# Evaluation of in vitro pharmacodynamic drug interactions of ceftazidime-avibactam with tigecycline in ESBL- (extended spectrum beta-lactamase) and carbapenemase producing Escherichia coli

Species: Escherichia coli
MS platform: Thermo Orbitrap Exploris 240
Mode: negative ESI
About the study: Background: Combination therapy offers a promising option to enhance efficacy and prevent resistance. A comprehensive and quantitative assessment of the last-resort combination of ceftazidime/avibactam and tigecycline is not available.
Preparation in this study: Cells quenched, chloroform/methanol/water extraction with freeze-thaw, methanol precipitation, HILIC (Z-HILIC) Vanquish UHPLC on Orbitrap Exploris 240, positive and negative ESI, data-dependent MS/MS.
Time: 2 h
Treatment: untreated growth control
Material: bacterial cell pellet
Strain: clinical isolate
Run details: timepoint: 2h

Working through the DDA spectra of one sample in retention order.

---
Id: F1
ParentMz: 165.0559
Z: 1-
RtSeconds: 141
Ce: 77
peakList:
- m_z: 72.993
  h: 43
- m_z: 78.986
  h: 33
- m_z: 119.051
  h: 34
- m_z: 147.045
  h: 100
The ion is C9H9O3-. (p = 1.00).
Annotated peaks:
  147.045 C9H7O2- loss of H2O
  119.051 C8H7O- loss of CH2O2
  72.993 C2HO3- loss of C7H8

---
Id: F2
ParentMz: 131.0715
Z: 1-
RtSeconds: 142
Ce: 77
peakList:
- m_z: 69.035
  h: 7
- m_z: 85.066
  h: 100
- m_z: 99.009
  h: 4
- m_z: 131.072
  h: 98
The ion is C6H11O3-. (p = 1.00).
Annotated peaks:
  131.072 C6H11O3- (precursor)
  85.066 C5H9O- loss of CH2O2
  69.035 C4H5O- loss of C2H6O2

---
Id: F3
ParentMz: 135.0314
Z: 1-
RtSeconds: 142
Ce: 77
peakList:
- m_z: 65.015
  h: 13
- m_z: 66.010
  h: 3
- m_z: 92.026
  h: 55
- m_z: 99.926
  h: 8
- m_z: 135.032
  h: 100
The ion is C5H3N4O-. (p = 1.00).
Annotated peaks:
  135.032 C5H3N4O- (precursor)
  92.026 C4H2N3- loss of HNCO
  65.015 C3HN2- loss of C2H2N2O

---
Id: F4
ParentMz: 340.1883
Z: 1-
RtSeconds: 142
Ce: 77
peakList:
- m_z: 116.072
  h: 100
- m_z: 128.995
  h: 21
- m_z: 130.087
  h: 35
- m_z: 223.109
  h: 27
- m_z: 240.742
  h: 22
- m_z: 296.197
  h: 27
Likely formula C16H27N3O5 ([M-H]-, ion C16H26N3O5-). (p = 0.97).
Annotated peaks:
  223.109 C11H15N2O3- loss of C5H11NO2
  130.087 C6H12NO2-
  128.995 C3HN2O4-
  116.072 C5H10NO2-
Ranked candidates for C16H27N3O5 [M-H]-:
  6% CCC(C)C(NC(=O)C1CCC(=O)N1)C(=O)NC(C(=O)O)C(C)C (in silico)
  4% CC(C)CC(NC(=O)C1CCC(=O)N1)C(=O)NC(C(=O)O)C(C)C (in silico)
  90% not listed

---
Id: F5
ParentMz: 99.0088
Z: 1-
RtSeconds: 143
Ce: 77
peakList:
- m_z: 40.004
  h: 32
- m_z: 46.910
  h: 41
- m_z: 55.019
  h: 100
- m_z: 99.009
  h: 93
Likely formula C4H4O3 ([M-H]-, ion C4H3O3-). (p = 0.97).
Annotated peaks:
  99.009 C4H3O3- (precursor)
  55.019 C3H3O- loss of CO2
Ranked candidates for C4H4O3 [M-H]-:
  12% Succinic anhydride, O=C1CCC(=O)O1
  4% 4-oxobut-3-enoic acid, O=C=CCC(=O)O
  3% 3-methyloxirene-2-carboxylic acid, CC1=C(C(=O)O)O1
  81% not listed

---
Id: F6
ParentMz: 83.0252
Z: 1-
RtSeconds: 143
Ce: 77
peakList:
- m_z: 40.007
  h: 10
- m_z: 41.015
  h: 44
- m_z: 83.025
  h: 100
Likely formula C3H4N2O ([M-H]-, ion C3H3N2O-). (p = 0.98).
Ranked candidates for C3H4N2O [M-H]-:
  45% N-cyanoacetamide, CC(=O)NC#N
  55% not listed

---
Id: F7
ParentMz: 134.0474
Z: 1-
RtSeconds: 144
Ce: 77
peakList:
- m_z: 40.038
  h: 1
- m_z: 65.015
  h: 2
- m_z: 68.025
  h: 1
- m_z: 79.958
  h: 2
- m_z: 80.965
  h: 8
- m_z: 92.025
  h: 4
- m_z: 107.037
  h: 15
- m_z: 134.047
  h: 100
The ion is C5H4N5-. May be an in-source fragment. (p = 1.00).
Annotated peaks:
  134.047 C5H4N5- (precursor)
  107.037 C4H3N4- loss of HCN
  92.025 C4H2N3- loss of CH2N2
  65.015 C3HN2- loss of C2H3N3

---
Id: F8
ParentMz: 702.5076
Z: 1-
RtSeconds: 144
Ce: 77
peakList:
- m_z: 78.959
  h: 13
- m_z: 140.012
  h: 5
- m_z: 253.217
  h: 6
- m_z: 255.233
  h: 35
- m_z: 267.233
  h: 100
Fragments are those of a phosphatidylethanolamine. Mass fits PE 16:0_17:1, C38H74NO8P, as [M-H]-.
Annotated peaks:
  267.233 C17H31O2-
  255.233 C16H31O2-
  253.217 C16H29O2-
  140.012 C2H7NO4P-
  78.959 O3P-
